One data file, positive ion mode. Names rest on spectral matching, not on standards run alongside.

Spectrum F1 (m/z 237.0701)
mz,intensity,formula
134.0605,6,C8H8NO+
135.0682,16,C8H9NO+•
139.0219,11,C7H7OS+
146.0603,11,C9H8NO+
147.0677,16,C9H9NO+•
149.0058,20,C8H5OS+
150.0376,11,C8H8NS+
151.0210,13,C8H7OS+
152.0163,6,C7H6NOS+
162.0790,49,C9H10N2O+•
165.1387,8,
166.0327,37,C8H8NOS+
178.0322,78,C9H8NOS+
179.0357,7,
180.0475,23,C9H10NOS+
192.0482,16,C10H10NOS+
194.0271,12,C9H8NO2S+
195.0596,24,C9H11N2OS+
208.0436,100,C10H10NO2S+
220.0437,17,C11H10NO2S+
222.0231,11,
237.0707,37,C11H13N2O2S+ (precursor)
The ion is C11H13N2O2S+. Retention 0.9 min.

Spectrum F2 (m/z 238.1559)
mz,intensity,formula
80.0495,3,
95.0607,61,C5H7N2+
96.0653,6,
100.1143,3,
104.0520,3,
107.0610,5,C6H7N2+
110.0718,3,
112.1150,3,
119.0579,3,
121.0752,3,
122.0836,17,C7H10N2+•
123.0872,5,
135.0910,4,C8H11N2+
146.0625,9,
163.1213,6,
165.1386,100,C10H17N2+
166.1421,9,
175.1221,6,
177.1387,7,C11H17N2+
192.1498,31,C11H18N3+
194.1646,7,C11H20N3+
238.1574,16,C12H20N3O2+ (precursor)
Ion C12H20N3O2+, likely [M+H]+ of C12H19N3O2; structure open. Retention 0.7 min.
Chance of each structure for C12H19N3O2 [M+H]+: 0.17 CCCCCC1NC(C(=O)O)Cc2[nH]cnc21 (in silico); 0.83 something else

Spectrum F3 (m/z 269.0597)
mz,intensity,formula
108.0445,10,C6H6NO+
133.0528,12,C8H7NO+•
136.0221,10,C7H6NS+
140.0169,54,C6H6NOS+
148.0635,51,C8H8N2O+•
149.0063,14,C8H5OS+
149.0698,10,
154.0320,16,C7H8NOS+
164.0171,92,C8H6NOS+
165.0208,10,
166.0316,7,C8H8NOS+
178.0330,24,C9H8NOS+
181.0436,59,C8H9N2OS+
182.0275,31,C8H8NO2S+
192.0121,14,C9H6NO2S+
206.0276,57,C10H8NO2S+
210.0224,63,C9H8NO3S+
211.0269,8,
223.0542,100,C10H11N2O2S+
224.0578,12,
234.0217,12,C11H8NO3S+
252.0322,9,C11H10NO4S+
Ion C11H13N2O4S+, likely [M+H]+ of C11H12N2O4S; structure open. Retention 1.3 min.
Chance of each structure for C11H12N2O4S [M+H]+: 0.47 NC(Cc1cc(O)c2c(c1)SCC(=O)N2)C(=O)O; 0.21 NC(Cc1ccc(O)c2c1SCC(=O)N2)C(=O)O; 0.32 something else

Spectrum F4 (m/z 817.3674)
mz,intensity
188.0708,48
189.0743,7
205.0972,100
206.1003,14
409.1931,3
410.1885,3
Unassigned. Retention 1.8 min.

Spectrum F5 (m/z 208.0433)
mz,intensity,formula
91.0546,14,C7H7+
106.0653,16,C7H8N+
121.0108,69,C7H5S+
123.0260,25,C7H7S+
133.0531,24,C8H7NO+•
134.0596,13,C8H8NO+
135.0262,20,C8H7S+
135.0679,25,C8H9NO+•
136.0755,16,C8H10NO+
139.0213,23,C7H7OS+
146.0604,76,C9H8NO+
147.0675,57,C9H9NO+•
149.0059,100,C8H5OS+
150.0095,12,
151.0213,23,C8H7OS+
153.0367,12,C8H9OS+
162.0379,21,C9H8NS+
163.0223,13,C9H7OS+
166.0335,20,
178.0331,13,C9H8NOS+
180.0483,43,C9H10NOS+
208.0425,21,C10H10NO2S+ (precursor)
The ion is C10H10NO2S+. Retention 1.6 min.

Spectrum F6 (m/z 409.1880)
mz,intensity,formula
118.0648,2,
144.0813,5,
146.0602,26,C9H8NO+
147.0636,3,
159.0916,6,C10H11N2+
170.0595,3,
188.0710,100,C11H10NO2+
189.0742,12,
205.0977,15,C11H13N2O2+
The ion is C22H25N4O4+. Class: Indoles and derivatives. Retention 1.7 min.
Chance of each structure for C11H12N2O2 [2M+H]+: 0.30 Tryptophan, NC(Cc1c[nH]c2ccccc12)C(=O)O; 0.70 something else

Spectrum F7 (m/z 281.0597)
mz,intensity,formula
161.0715,23,C9H9N2O+
162.0777,4,
164.0163,3,
165.0244,3,
166.0332,8,C8H8NOS+
178.0308,5,
180.0488,3,
187.0522,4,
188.0582,12,C10H8N2O2+•
189.0654,4,
192.0418,3,
193.0434,15,C9H9N2OS+
194.0294,3,
206.0272,4,
208.0427,11,C10H10NO2S+
217.0423,3,
220.0409,5,
233.0379,15,C11H9N2O2S+
235.0540,100,C11H11N2O2S+
236.0557,8,
237.0570,5,
281.0595,5,C12H13N2O4S+ (precursor)
Ion C12H13N2O4S+, likely [M+H]+ of C12H12N2O4S; structure open. Retention 1.4 min.

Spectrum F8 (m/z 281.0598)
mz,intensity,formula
133.0761,4,
134.0622,3,
148.0202,3,
151.0228,3,
161.0708,24,C9H9N2O+
162.0790,5,
166.0323,6,C8H8NOS+
178.0324,8,C9H8NOS+
179.0399,3,
187.0512,3,
188.0590,7,
190.0333,3,
193.0439,20,C9H9N2OS+
194.0292,4,
208.0418,13,
220.0410,4,
233.0384,16,C11H9N2O2S+
234.0401,4,
235.0545,100,C11H11N2O2S+
236.0580,10,
237.0576,5,
281.0612,6,C12H13N2O4S+ (precursor)
Ion C12H13N2O4S+, likely [M+H]+ of C12H12N2O4S; structure open. Retention 0.8 min.

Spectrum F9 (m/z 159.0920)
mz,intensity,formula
95.0501,5,
103.0555,10,
105.0710,15,C8H9+
115.0543,64,C9H7+
116.0562,13,
117.0570,100,C8H7N+•
118.0648,6,C8H8N+
130.0651,76,C9H8N+
131.0712,18,
132.0441,7,
132.0815,91,C9H10N+
133.0833,5,
140.0492,13,
141.0610,6,
142.0645,25,C10H8N+
143.0675,9,
144.0742,5,
157.0773,5,
159.0930,15,C10H11N2+ (precursor)
Ion C10H11N2+, likely [M+H]+ of C10H10N2; structure open. Retention 1.7 min.
Chance of each structure for C10H10N2 [M+H]+: 0.39 1,2,3,4-tetrahydropyrrolo[2,3-b]indole, c1ccc2c3c([nH]c2c1)NCC3; 0.10 3-(aziridin-2-yl)-1H-indole, c1ccc2c(C3CN3)c[nH]c2c1; 0.06 2-(1H-indol-3-yl)ethanimine, N=CCc1c[nH]c2ccccc12; 0.45 something else

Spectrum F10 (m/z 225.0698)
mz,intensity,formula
121.0107,31,C7H5S+
130.0418,2,
135.0265,5,C8H7S+
138.0378,2,
139.0208,3,
146.0611,4,
147.0682,10,
149.0059,100,C8H5OS+
150.0085,7,
151.0039,4,
152.0533,2,
162.0376,2,
163.0223,6,C9H7OS+
166.0325,11,C8H8NOS+
180.0486,9,C9H10NOS+
208.0434,17,C10H10NO2S+
Tentative composition C10H13N2O2S+. This ion alone may not settle the call. Retention 1.1 min.

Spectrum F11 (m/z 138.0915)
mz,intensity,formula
77.0390,66,C6H5+
78.0421,3,
91.0544,73,C7H7+
92.0578,5,
93.0699,20,C7H9+
94.0406,6,
95.0491,41,C6H7O+
96.0509,3,
102.0467,7,
103.0544,100,C8H7+
104.0581,11,
105.0447,64,
106.0478,5,
107.0492,2,
121.0648,71,C8H9O+
122.0687,7,
[M+H]+ of C8H11NO. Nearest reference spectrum Tyramine, NCCc1ccc(O)cc1; the fit is partial, so an isomer is as likely. The isomer m-Tyramine (NCCc1cccc(O)c1) fits about as well. Retention 0.7 min.

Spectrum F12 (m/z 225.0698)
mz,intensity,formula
91.0533,6,
106.0649,8,C7H8N+
121.0105,24,C7H5S+
123.0262,10,C7H7S+
133.0525,13,C8H7NO+•
134.0595,13,C8H8NO+
135.0265,12,C8H7S+
135.0681,9,
136.0748,10,
138.0380,8,C7H8NS+
139.0214,17,C7H7OS+
146.0598,21,C9H8NO+
147.0675,36,C9H9NO+•
149.0054,100,C8H5OS+
150.0093,9,
151.0208,23,C8H7OS+
153.0369,9,C8H9OS+
162.0381,15,C9H8NS+
163.0217,12,C9H7OS+
166.0322,33,C8H8NOS+
180.0478,65,C9H10NOS+
208.0431,76,C10H10NO2S+
Ion C10H13N2O2S+, likely [M+H]+ of C10H12N2O2S; structure open. Retention 1.5 min.
Chance of each structure for C10H12N2O2S [M+H]+: 0.06 NCCc1cc(O)c2c(c1)SCC(=O)N2 (in silico); 0.04 NCCc1cc(O)c2c(c1)SC(=O)CN2 (in silico); 0.03 NCCc1ccc(O)c2c1SC(C=O)N2; 0.03 NCCc1ccc(O)c2c1SCC(=O)N2 (in silico); 0.84 something else

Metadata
Instrument: maXis
Preparation in this study: Fatty acids chemically coupled to amines; crude mixtures analysed by LC-MS/MS on a Bruker maXis Q-ToF in positive mode, Kinetex polar C18 column, water/acetonitrile with 0.1% formic acid gradient.
Sample: material: synthetic N-acyl amide mixture from C22:2 fatty acid; method: LC-MS/MS positive mode, maXis Q-ToF; run type: standard
Project: Synthetic mixtures of acyl amides
